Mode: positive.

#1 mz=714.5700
# strong [over 30%]
57.070 [C4H9+]	71.086 [C5H11+]	85.101 [C6H13+]	89.060
# medium [5 to 30%]
59.050 [C3H7O+]	73.065 [C4H9O+]	87.044 [C4H7O2+]	117.091 [C6H13O2+]	133.086	301.273 [C18H37O3+]
Interpretation: Ion C37H80NO11+, likely [M+NH4]+ of C37H76O11; structure open. Class: Organooxygen compounds. RT 8.9 min.

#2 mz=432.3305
# strong [over 30%]
57.070 [C4H9+]	71.049 [C4H7O+]	71.086 [C5H11+]	99.081 [C6H11O+]	120.081	166.086 [C9H12NO2+]	243.159 [C13H23O4+ (C10H23NO2 lost)]	271.190 [C15H27O4+ (C8H19NO2 lost)]	299.221 [C17H31O4+ (C6H15NO2 lost)]	327.253 [C19H35O4+ (C4H11NO2 lost)]
Interpretation: Ion formula C23H46NO6+; adduct and structure open. Class: Glycerolipids. RT 9.1 min.

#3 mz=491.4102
# strong [over 30%]
57.070 [C4H9+]	67.055 [C5H7+]	71.086 [C5H11+]	81.070 [C6H9+]	85.101 [C6H13+]	95.086 [C7H11+]	109.101 [C8H13+]	423.308	491.412 [C31H55O4+ (precursor)]
# medium [5 to 30%]
93.070 [C7H9+]
Interpretation: Ion formula C31H55O4+; adduct and structure open. Class: Glycerolipids. RT 9.2 min.

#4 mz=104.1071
# strong [over 30%]
58.066 [C3H8N+ (C2H6O lost)]	104.107 [C5H14NO+ (precursor)]
# medium [5 to 30%]
60.081 [C3H10N+ (C2H4O lost)]	61.011
# weak [up to 5%]
52.072	53.066	59.061	69.958	76.031	80.925
Interpretation: Ion formula C5H14NO+; adduct and structure open. Possibly formed in the source. RT 9.2 min.

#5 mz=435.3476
# strong [over 30%]
67.055 [C5H7+]	71.086 [C5H11+]	81.070 [C6H9+]	95.086 [C7H11+]	99.081 [C6H11O+]	435.348 [C27H47O4+ (precursor)]
# medium [5 to 30%]
69.070 [C5H9+]	93.070 [C7H9+]	107.086 [C8H11+]	109.101 [C8H13+]
Interpretation: Ion formula C27H47O4+; adduct and structure open. RT 9.3 min.

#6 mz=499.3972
# strong [over 30%]
499.397 [C27H56NaO6+ (precursor)]
# medium [5 to 30%]
107.049 [C7H7O+]
# weak [up to 5%]
57.070 [C4H9+]	81.070 [C6H9+]	163.112 [C11H15O+]	219.175	285.148	308.037	381.153	406.197
Interpretation: Ion C27H56NaO6+, likely [M+Na]+ of C27H56O6; structure open. Another ion of the same compound would help confirm this. RT 9.3 min.

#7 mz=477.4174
# strong [over 30%]
57.070 [C4H9+]	59.050 [C3H7O+]	71.086 [C5H11+]	85.101 [C6H13+]
# medium [5 to 30%]
64.978	74.047	117.091 [C6H13O2+]	163.899	213.234	276.049
Interpretation: Ion C27H57O6+, likely [M+H]+ of C27H56O6; structure open. RT 9.3 min.
Possible structures for C27H56O6 [M+H]+ (probability): CCCCCCCCCCCCOCC(C)OCC(C)OCC(C)OCC(C)OCC(C)O (in silico) 16%; CCCCCCCCCCCCOC(C)COC(C)COC(C)COC(C)COC(C)CO 16%; something else 68%

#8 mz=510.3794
# strong [over 30%]
71.049 [C4H7O+]	215.128 [C11H19O4+]	405.301 [C25H41O4+ (C4H11NO2 lost)]
# medium [5 to 30%]
79.054 [C6H7+]	81.070 [C6H9+]	93.070 [C7H9+]	95.086 [C7H11+]	107.086 [C8H11+]	121.101 [C9H13+]	261.221 [C18H29O+]
Interpretation: Ion formula C29H52NO6+; adduct and structure open. Class: Glycerolipids. RT 9.4 min.

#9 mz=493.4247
# strong [over 30%]
57.070 [C4H9+]	67.055 [C5H7+]	69.070 [C5H9+]	71.086 [C5H11+]	81.070 [C6H9+]	83.086 [C6H11+]	85.101 [C6H13+]	95.086 [C7H11+]	109.101 [C8H13+]	493.426 [C31H57O4+ (precursor)]
Interpretation: Ion formula C31H57O4+; adduct and structure open. Class: Glycerolipids. RT 9.4 min.

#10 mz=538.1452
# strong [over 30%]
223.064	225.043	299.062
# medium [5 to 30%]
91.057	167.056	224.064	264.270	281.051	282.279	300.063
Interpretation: Unassigned. RT 9.4 min.

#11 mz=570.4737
# strong [over 30%]
95.086 [C7H11+]	257.211 [C15H29O3+]
# medium [5 to 30%]
57.070 [C4H9+]	67.055 [C5H7+]	71.086 [C5H11+]	81.070 [C6H9+]	109.101 [C8H13+]	279.231 [C18H31O2+]	353.269 [C21H37O4+]	535.437 [C33H59O5+ (H2O + NH3 lost)]
Interpretation: Ion formula C33H64NO6+; adduct and structure open. RT 9.6 min.

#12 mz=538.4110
# strong [over 30%]
71.050 [C4H7O+]	71.086 [C5H11+]	99.081 [C6H11O+]	243.159 [C13H23O4+]	405.301 [C25H41O4+ (C6H15NO2 lost)]	433.332 [C27H45O4+ (C4H11NO2 lost)]
# medium [5 to 30%]
93.070 [C7H9+]	121.101 [C9H13+]	261.221 [C18H29O+]	282.278 [C18H36NO+]
Interpretation: Ion formula C31H56NO6+; adduct and structure open. Class: Glycerolipids. RT 9.6 min.

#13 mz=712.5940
# strong [over 30%]
57.070 [C4H9+]	59.050 [C3H7O+]	71.086 [C5H11+]	85.101 [C6H13+]	87.081 [C5H11O+]	103.075 [C5H11O2+]
# medium [5 to 30%]
69.070 [C5H9+]	97.101 [C7H13+]	117.091 [C6H13O2+]	271.263 [C17H35O2+]
Interpretation: Ion C38H82NO10+, likely [M+NH4]+ of C38H78O10; structure open. Class: Organooxygen compounds. RT 9.6 min.
Possible structures for C38H78O10 [M+NH4]+ (probability): CCCCCCCCCCCCCCOCC(C)OCC(C)OCC(C)OCC(C)OCC(C)OCC(C)OCCOCCOCCO 16%; something else 84%

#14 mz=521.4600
# strong [over 30%]
57.070 [C4H9+]	69.070 [C5H9+]	71.086 [C5H11+]	81.070 [C6H9+]	83.086 [C6H11+]	85.102 [C6H13+]	95.086 [C7H11+]	97.101 [C7H13+]	109.101 [C8H13+]	521.457 [C33H61O4+ (precursor)]
Interpretation: Ion C33H61O4+, likely [M+H-H2O]+ of C33H62O5; structure open. Class: Glycerolipids. RT 9.7 min.

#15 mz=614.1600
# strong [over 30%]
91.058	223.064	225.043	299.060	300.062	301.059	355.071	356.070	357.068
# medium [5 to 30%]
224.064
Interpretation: No annotation. RT 9.7 min.

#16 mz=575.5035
# strong [over 30%]
57.070 [C4H9+]	67.055 [C5H7+]	81.070 [C6H9+]	83.086 [C6H11+]	95.086 [C7H11+]	109.101 [C8H13+]	121.101 [C9H13+]	123.117 [C9H15+]	575.503 [C37H67O4+ (precursor)]
# medium [5 to 30%]
69.070 [C5H9+]
Interpretation: Ion C37H67O4+, likely [M+H-H2O]+ of C37H68O5; structure open. Class: Glycerolipids. RT 10.1 min.

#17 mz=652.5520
# strong [over 30%]
67.055 [C5H7+]	69.070 [C5H9+]	71.086 [C5H11+]	81.070 [C6H9+]	95.086 [C7H11+]	339.290 [C21H39O3+]	617.514 [C39H69O5+ (H2O + NH3 lost)]
# medium [5 to 30%]
83.086 [C6H11+]	279.232 [C18H31O2+]	353.269 [C21H37O4+]
Interpretation: Ion formula C39H74NO6+; adduct and structure open. Class: Glycerolipids. RT 10.1 min.

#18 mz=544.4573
# strong [over 30%]
57.070 [C4H9+]	71.086 [C5H11+]	81.070 [C6H9+]	85.101 [C6H13+]	95.086 [C7H11+]	99.081 [C6H11O+]	155.143 [C10H19O+]	327.253 [C19H35O4+]	355.284 [C21H39O4+ (C10H23NO2 lost)]	411.347 [C25H47O4+ (C6H15NO2 lost)]
Interpretation: Ion C31H62NO6+, likely [M+NH4]+ of C31H58O6; structure open. Class: Glycerolipids. RT 10.1 min.

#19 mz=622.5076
# strong [over 30%]
71.049 [C4H7O+]	81.070 [C6H9+]	95.086 [C7H11+]	327.253 [C19H35O4+]	405.300 [C25H41O4+]
# medium [5 to 30%]
57.070 [C4H9+]	67.055 [C5H7+]	71.086 [C5H11+]	109.101 [C8H13+]	517.426 [C33H57O4+ (C4H11NO2 lost)]
Interpretation: triacylglycerol; TG 34:3; C37H64O6; [M+NH4]+. Sum composition; the individual chains are not resolved. RT 10.4 min.

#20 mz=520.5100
# strong [over 30%]
264.269 [C18H34N+]
# medium [5 to 30%]
82.065 [C5H8N+]	177.055	252.268 [C17H34N+]	265.271	282.279 [C18H36NO+]
Interpretation: Cer 18:1;O2/16:0, C34H67NO3, [M+H-H2O]+; ceramide by its class-specific fragments. Double-bond positions are not determined. RT 10.6 min.

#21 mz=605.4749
# strong [over 30%]
57.070 [C4H9+]	71.086 [C5H11+]	605.473 [C35H66NaO6+ (precursor)]
# medium [5 to 30%]
81.070 [C6H9+]	85.101 [C6H13+]	95.085 [C7H11+]	155.143 [C10H19O+]	383.316 [C23H43O4+]	411.347 [C25H47O4+ (C10H19NaO2 lost)]	433.328 [C25H46NaO4+ (C10H20O2 lost)]
Interpretation: Tentative composition C35H66NaO6+. RT 10.9 min.

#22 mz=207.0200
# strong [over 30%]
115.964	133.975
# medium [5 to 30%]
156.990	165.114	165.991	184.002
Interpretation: Not annotated. RT 11.2 min.

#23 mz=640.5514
# strong [over 30%]
57.070 [C4H9+]	71.086 [C5H11+]	81.070 [C6H9+]	85.101 [C6H13+]	95.086 [C7H11+]	97.101 [C7H13+]	109.101 [C8H13+]	341.269 [C20H37O4+]	381.301 [C23H41O4+]	507.442 [C32H59O4+ (C6H15NO2 lost)]
Interpretation: [M+NH4]+ of TG 35:1, C38H70O6 (rule-based lipid annotation). Sum composition; the individual chains are not resolved. RT 11.4 min.

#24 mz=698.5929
# strong [over 30%]
57.070 [C4H9+]	67.055 [C5H7+]	69.070 [C5H9+]	71.086 [C5H11+]	81.070 [C6H9+]	83.086 [C6H11+]	95.086 [C7H11+]	97.065 [C6H9O+]	109.101 [C8H13+]	549.487 [C35H65O4+ (C6H15NO3 lost)]
Interpretation: Level 4: C41H79NO7 | [M+H]+. RT 11.4 min.

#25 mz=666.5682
# strong [over 30%]
57.070 [C4H9+]	71.049 [C4H7O+]	71.086 [C5H11+]	81.070 [C6H9+]	95.086 [C7H11+]	109.101 [C8H13+]	311.294 [C20H39O2+]	369.301 [C22H41O4+]	407.315 [C25H43O4+]
# medium [5 to 30%]
67.055 [C5H7+]
Interpretation: triacylglycerol; TG 37:2; C40H72O6; [M+NH4]+. Sum composition; the individual chains are not resolved. RT 11.4 min.

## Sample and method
Sample origin: Escherichia coli
Mass spectrometer: Q Exactive
Preparation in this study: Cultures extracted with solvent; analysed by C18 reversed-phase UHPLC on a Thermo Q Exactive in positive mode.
Method: C18 RP-UHPLC positive, Q Exactive
Data set: cheese cultures - Jan 2018
